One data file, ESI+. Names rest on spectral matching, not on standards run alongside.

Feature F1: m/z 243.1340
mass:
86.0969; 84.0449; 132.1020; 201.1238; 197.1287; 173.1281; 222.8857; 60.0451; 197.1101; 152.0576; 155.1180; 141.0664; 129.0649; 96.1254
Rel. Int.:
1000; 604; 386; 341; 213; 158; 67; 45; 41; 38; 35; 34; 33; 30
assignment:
C5H12N+; C4H6NO+; C6H14NO2+; C9H17N2O3+; C10H17N2O2+; C8H17N2O2+; -; C2H6NO+; -; -; -; -; -; -
ID: The ion is C11H19N2O4+. Class: Carboxylic acids and derivatives. Observed at 2.1 min.

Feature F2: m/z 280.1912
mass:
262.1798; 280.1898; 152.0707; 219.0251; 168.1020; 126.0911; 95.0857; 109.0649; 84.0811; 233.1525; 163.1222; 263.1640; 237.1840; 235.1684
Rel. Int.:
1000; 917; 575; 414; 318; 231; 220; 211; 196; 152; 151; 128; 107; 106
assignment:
C16H24NO2+; precursor; C8H10NO2+; -; C9H14NO2+; C7H12NO+; C7H11+; C7H9O+; C5H10N+; -; -; C16H23O3+; -; -
ID: Likely formula C16H25NO3 ([M+H]+, ion C16H26NO3+). Observed at 3.6 min.

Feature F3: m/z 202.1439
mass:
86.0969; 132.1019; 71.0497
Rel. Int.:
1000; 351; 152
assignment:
C5H12N+; C6H14NO2+; C4H7O+
ID: Likely formula C10H19NO3 ([M+H]+, ion C10H20NO3+). Observed at 3.1 min.

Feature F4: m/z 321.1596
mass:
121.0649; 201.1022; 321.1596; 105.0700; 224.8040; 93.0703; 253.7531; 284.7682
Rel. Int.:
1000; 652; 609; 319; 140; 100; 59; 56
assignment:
C8H9O+; C12H13N2O+; precursor; C8H9+; -; C7H9+; -; -
ID: The ion is C20H21N2O2+. Observed at 3.2 min.

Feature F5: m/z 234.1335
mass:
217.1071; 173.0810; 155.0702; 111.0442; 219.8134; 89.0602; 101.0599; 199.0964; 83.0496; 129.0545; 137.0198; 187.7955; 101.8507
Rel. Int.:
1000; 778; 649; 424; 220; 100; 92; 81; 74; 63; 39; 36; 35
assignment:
C10H17O5+; C8H13O4+; C8H11O3+; C6H7O2+; -; C4H9O2+; C5H9O2+; C10H15O4+; C5H7O+; C6H9O3+; -; -; -
ID: The ion is C10H20NO5+. Observed at 2.5 min.

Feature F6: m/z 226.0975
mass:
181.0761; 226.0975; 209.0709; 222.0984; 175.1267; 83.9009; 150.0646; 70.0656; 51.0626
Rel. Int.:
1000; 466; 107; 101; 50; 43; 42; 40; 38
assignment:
C12H9N2+; precursor; C13H9N2O+; -; -; -; -; -; -
ID: Likely formula C13H11N3O ([M+H]+, ion C13H12N3O+). Observed at 2.0 min.
Candidates for C13H11N3O [M+H]+, with the chance of each: 2-(9H-pyrido[3,4-b]indol-1-yl)acetamide, NC(=O)Cc1nccc2c1[nH]c1ccccc12 (40%) | NC(=O)Cc1cn2ccc3ccccc3c2n1 (in silico) (3%) | other (57%)

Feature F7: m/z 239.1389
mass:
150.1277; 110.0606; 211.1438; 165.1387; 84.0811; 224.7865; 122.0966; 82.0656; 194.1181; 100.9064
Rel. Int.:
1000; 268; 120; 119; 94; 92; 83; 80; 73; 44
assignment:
C10H16N+; C6H8NO+; C11H19N2O2+; C10H17N2+; C5H10N+; -; C8H12N+; C5H8N+; C11H16NO2+; -
ID: Ion formula probably C12H19N2O3+. Observed at 3.2 min.

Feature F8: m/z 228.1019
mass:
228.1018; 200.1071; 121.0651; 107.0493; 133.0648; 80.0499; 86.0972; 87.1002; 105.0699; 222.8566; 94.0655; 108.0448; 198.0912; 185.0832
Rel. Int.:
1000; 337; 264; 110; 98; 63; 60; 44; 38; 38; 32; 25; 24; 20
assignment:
precursor; C13H14NO+; C8H9O+; C7H7O+; C9H9O+; C5H6N+; -; -; C8H9+; -; C6H8N+; C6H6NO+; C13H12NO+; -
ID: The ion is C14H14NO2+. Observed at 3.1 min.

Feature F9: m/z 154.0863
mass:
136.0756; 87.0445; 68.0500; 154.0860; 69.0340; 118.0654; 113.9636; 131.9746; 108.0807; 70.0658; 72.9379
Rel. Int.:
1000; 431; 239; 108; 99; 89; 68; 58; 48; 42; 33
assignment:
C8H10NO+; C4H7O2+; C4H6N+; precursor; C4H5O+; C8H8N+; -; -; C7H10N+; C4H8N+; -
ID: Likely formula C8H11NO2 ([M+H]+, ion C8H12NO2+). Observed at 2.7 min.
Candidates for C8H11NO2 [M+H]+, with the chance of each: 4-pyrrol-1-ylbutanoic acid, O=C(O)CCCn1cccc1 (in silico) (16%) | other (84%)

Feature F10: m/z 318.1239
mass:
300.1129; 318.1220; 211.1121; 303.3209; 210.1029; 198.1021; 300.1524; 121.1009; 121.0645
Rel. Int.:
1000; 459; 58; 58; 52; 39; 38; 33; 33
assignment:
C19H14N3O+; precursor; -; -; C13H12N3+; -; -; -; -
ID: Precursor ion composition C19H16N3O2+; no structure assigned. Observed at 3.5 min.

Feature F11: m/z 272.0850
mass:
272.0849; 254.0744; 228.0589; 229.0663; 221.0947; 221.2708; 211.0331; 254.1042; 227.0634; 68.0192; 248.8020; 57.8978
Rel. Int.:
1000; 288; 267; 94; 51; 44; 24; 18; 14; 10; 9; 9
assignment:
precursor; C14H12N3S+; C12H10N3S+; C12H11N3S+•; C14H11N3+•; -; C12H7N2S+; -; C13H11N2S+; -; -; -
ID: Likely formula C14H13N3OS ([M+H]+, ion C14H14N3OS+). Observed at 2.4 min.

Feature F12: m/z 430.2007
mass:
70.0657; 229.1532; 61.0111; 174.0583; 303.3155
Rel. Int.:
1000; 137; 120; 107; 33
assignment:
C4H8N+; -; C2H5S+; C7H12NO2S+; -
ID: Likely formula C19H31N3O6S ([M+H]+, ion C19H32N3O6S+). Observed at 3.5 min.

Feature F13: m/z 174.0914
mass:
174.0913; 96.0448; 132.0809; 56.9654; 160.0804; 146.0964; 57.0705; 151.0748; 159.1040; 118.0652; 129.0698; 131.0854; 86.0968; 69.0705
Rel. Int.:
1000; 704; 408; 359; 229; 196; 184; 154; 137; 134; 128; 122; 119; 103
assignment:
precursor; C5H6NO+; C9H10N+; -; -; C10H12N+; -; -; -; C8H8N+; C10H9+; C10H11+; -; C5H9+
ID: The ion is C11H12NO+. Observed at 3.1 min.

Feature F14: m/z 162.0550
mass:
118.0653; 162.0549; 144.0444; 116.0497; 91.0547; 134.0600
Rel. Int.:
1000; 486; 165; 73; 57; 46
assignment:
C8H8N+; precursor; C9H6NO+; C8H6N+; C7H7+; C8H8NO+
ID: Level 2: Indole-3-carboxylic acid | C9H7NO2 | [M+H]+ | c1[nH]c2ccccc2c1C(=O)O A positional isomer or stereoisomer could give the same spectrum. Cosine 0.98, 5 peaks. Observed at 2.8 min.

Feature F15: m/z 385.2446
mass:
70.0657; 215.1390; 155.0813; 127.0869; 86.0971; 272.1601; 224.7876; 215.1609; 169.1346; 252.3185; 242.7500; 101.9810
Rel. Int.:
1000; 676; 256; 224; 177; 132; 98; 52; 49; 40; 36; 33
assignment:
C4H8N+; C10H19N2O3+; C7H11N2O2+; C6H11N2O+; C5H12N+; C12H22N3O4+; -; -; C9H17N2O+; -; -; -
ID: Likely formula C18H32N4O5 ([M+H]+, ion C18H33N4O5+). Observed at 2.1 min.
Candidates for C18H32N4O5 [M+H]+, with the chance of each: CC(C)CC(N)C(=O)NCC(=O)N1CCCC1C(=O)NC(C(=O)O)C(C)C (in silico) (11%) | CCC(C)C(N)C(=O)NCC(=O)N1CCCC1C(=O)NC(C(=O)O)C(C)C (in silico) (9%) | other (80%)

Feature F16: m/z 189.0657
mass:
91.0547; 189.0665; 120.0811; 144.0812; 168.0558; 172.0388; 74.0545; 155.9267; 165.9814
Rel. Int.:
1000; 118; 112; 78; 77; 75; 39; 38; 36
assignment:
C7H7+; precursor; -; -; -; C10H6NO2+; -; -; -
ID: The ion is C10H9N2O2+. Observed at 2.1 min.

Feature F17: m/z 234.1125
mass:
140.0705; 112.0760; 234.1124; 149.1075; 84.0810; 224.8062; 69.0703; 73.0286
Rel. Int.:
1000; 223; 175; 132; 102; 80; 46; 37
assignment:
C7H10NO2+; C6H10NO+; precursor; -; C5H10N+; -; C5H9+; -
ID: Likely formula C13H15NO3 ([M+H]+, ion C13H16NO3+). Observed at 2.7 min.
Candidates for C13H15NO3 [M+H]+, with the chance of each: 1-(2-phenoxyethyl)piperidine-2,6-dione, O=C1CCCC(=O)N1CCOc1ccccc1 (17%) | other (83%)

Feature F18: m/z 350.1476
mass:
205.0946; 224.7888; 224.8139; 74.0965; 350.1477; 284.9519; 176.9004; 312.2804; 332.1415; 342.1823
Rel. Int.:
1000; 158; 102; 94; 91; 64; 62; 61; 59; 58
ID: No annotation. Observed at 3.3 min.

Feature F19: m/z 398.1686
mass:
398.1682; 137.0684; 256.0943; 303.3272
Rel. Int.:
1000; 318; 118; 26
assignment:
precursor; C5H10N2NaO+; C13H15NNaO3+; -
ID: The ion is C19H25N3NaO5+. Observed at 3.1 min.

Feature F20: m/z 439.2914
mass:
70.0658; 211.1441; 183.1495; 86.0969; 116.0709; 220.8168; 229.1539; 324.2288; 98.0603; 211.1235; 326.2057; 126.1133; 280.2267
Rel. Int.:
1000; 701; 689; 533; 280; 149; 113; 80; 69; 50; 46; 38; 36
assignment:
C4H8N+; C11H19N2O2+; C10H19N2O+; C5H12N+; C5H10NO2+; -; -; C17H30N3O3+; C5H8NO+; C14H15N2+; -; -; -
ID: Likely formula C22H38N4O5 ([M+H]+, ion C22H39N4O5+). Class: Polypeptides. Observed at 2.8 min.
Candidates for C22H38N4O5 [M+H]+, with the chance of each: CC(C)CC(N)C(=O)N1CCCC1C(=O)N1CCCC1C(=O)NC(CC(C)C)C(=O)O (4%) | CCC(C)C(NC(=O)C1CCCN1C(=O)C1CCCN1C(=O)C(N)CC(C)C)C(=O)O (in silico) (4%) | CCC(C)C(N)C(=O)N1CCCC1C(=O)N1CCCC1C(=O)NC(C(=O)O)C(C)CC (in silico) (3%) | CCC(C)C(N)C(=O)N1CCCC1C(=O)N1CCCC1C(=O)NC(CC(C)C)C(=O)O (in silico) (3%) | other (86%)

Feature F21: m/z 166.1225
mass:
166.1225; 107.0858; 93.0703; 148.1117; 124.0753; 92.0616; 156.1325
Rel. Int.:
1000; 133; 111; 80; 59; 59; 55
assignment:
precursor; C8H11+; C7H9+; C10H14N+; C7H10NO+; C7H8+•; -
ID: The ion is C10H16NO+. Observed at 0.5 min.

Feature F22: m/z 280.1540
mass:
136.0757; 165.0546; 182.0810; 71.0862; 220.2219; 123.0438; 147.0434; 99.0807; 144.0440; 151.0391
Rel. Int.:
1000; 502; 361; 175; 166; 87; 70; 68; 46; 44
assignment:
C8H10NO+ tyrosine immonium; C9H9O3+ from *C(Cc1ccc(O)cc1)C(=O)O; C9H12NO3+; C5H11+ from *CCCCC; -; C7H7O2+; C9H7O2+; C6H11O+; -; -
ID: Level 2: C15H21NO4 | [M+H]+ | C(c1ccc(O)cc1)C(NC(=O)CCCCC)C(=O)O. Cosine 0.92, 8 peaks. Observed at 3.4 min.

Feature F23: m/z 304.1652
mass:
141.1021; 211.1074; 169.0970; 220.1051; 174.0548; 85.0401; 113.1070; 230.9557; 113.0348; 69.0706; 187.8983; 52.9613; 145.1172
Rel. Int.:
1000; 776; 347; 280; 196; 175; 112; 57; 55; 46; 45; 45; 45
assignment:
C7H13N2O+; C10H15N2O3+; C8H13N2O2+; -; C10H8NO2+; C3H5N2O+; C6H13N2+; -; C4H5N2O2+; C5H9+; -; -; -
ID: Likely formula C16H21N3O3 ([M+H]+, ion C16H22N3O3+). Class: Carboxylic acids and derivatives. Observed at 3.4 min.
Candidates for C16H21N3O3 [M+H]+, with the chance of each: CC(C)CC1NC(=O)C(CC(=O)Nc2ccccc2)NC1=O (in silico) (16%) | other (84%)

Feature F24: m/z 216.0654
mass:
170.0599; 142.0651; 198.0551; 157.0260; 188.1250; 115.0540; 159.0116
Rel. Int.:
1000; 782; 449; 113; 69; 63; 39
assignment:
C11H8NO+; C10H8N+; C12H8NO2+; -; -; C9H7+; -
ID: Likely formula C12H9NO3 ([M+H]+, ion C12H10NO3+). Observed at 3.2 min.

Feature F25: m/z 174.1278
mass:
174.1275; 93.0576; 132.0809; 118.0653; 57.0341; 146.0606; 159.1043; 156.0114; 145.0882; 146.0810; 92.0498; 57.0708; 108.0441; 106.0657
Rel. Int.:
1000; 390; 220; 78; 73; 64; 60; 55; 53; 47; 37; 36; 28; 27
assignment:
precursor; C6H7N+•; C9H10N+; C8H8N+; -; -; C11H13N+•; -; C10H11N+•; -; C6H6N+; C4H9+; -; C7H8N+
ID: The ion is C12H16N+. Observed at 1.4 min.

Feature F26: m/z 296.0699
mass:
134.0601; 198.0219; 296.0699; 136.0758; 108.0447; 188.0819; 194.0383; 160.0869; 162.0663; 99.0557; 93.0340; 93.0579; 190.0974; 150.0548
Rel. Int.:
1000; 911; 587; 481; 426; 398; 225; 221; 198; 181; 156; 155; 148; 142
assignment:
C8H8NO+ from *c1ccc(NC(C)=O)cc1; C8H8NO3S+ from *S(=O)(=O)c1ccc(NC(C)=O)cc1; precursor; C8H10NO+ from *c1ccc(NC(C)=O)cc1; C6H6NO+; C10H10N3O+; C8H8N3OS+; C9H10N3+; C8H8N3O+; C4H7N2O+ from *Nc1cc(C)on1; C6H5O+; C6H7N+•; C10H12N3O+; C8H8NO2+
ID: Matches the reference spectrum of Acetyl-sulfamethoxazole. Formula C12H13N3O4S, ion [M+H]+, structure c1(NC(C)=O)ccc(S(=O)(=O)Nc2cc(C)on2)cc1. Regioisomers cannot be ruled out by MS2. Compound class: Benzene and substituted derivatives. Observed at 3.1 min.

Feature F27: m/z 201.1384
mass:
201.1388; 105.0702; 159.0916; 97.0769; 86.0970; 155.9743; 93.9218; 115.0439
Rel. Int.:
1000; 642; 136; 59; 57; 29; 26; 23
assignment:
precursor; C8H9+; C10H11N2+; C5H9N2+; C5H12N+; -; -; -
ID: The ion is C13H17N2+. Observed at 2.7 min.

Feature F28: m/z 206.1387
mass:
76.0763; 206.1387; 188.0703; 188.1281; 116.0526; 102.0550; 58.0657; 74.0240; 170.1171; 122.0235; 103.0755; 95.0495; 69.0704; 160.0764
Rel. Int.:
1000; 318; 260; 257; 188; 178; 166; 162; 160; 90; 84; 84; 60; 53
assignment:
C3H10NO+; precursor; -; C9H18NO3+; -; C4H8NO2+ from *C(=O)NCCCO; C3H8N+; C2H4NO2+; C9H16NO2+; -; C5H11O2+ from *C(O)C(C)(C)CO; C6H7O+; C5H9+; -
ID: [M+H]+, C9H19NO4, CC(C)(CO)C(O)C(=O)NCCCO, Dexpanthenol [level 2]. (Lipids and lipid-like molecules > Fatty Acyls). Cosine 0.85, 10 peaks. Observed at 0.6 min.

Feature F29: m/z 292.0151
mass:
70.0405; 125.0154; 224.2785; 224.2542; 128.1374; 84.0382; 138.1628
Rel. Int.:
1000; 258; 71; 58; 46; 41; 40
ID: Likely formula C10H11N3O3S ([M+K]+, ion C10H11KN3O3S+). This ion alone may not settle the call. Observed at 2.9 min.

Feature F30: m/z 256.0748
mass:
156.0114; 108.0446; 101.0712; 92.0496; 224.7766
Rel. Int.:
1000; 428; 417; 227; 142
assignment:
C6H6NO2S+; C6H6NO+; C4H9N2O+; C6H6N+; -
ID: Ion formula probably C10H14N3O3S+. Observed at 0.7 min.
Candidates for C10H13N3O3S [M+H]+, with the chance of each: N'-(4-aminophenyl)sulfonyl-3-oxobutanimidamide, CC(=O)CC(N)=NS(=O)(=O)c1ccc(N)cc1 (30%) | N'-(4-aminophenyl)sulfonyl-3-hydroxybut-2-enimidamide, CC(O)=CC(N)=NS(=O)(=O)c1ccc(N)cc1 (5%) | other (65%)

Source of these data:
Species: Bacillus subtilis
Mass spectrometer: Q Exactive HF
Preparation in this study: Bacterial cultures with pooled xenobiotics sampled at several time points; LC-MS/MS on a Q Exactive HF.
Time: time point 6
Method: Q Exactive HF
Title: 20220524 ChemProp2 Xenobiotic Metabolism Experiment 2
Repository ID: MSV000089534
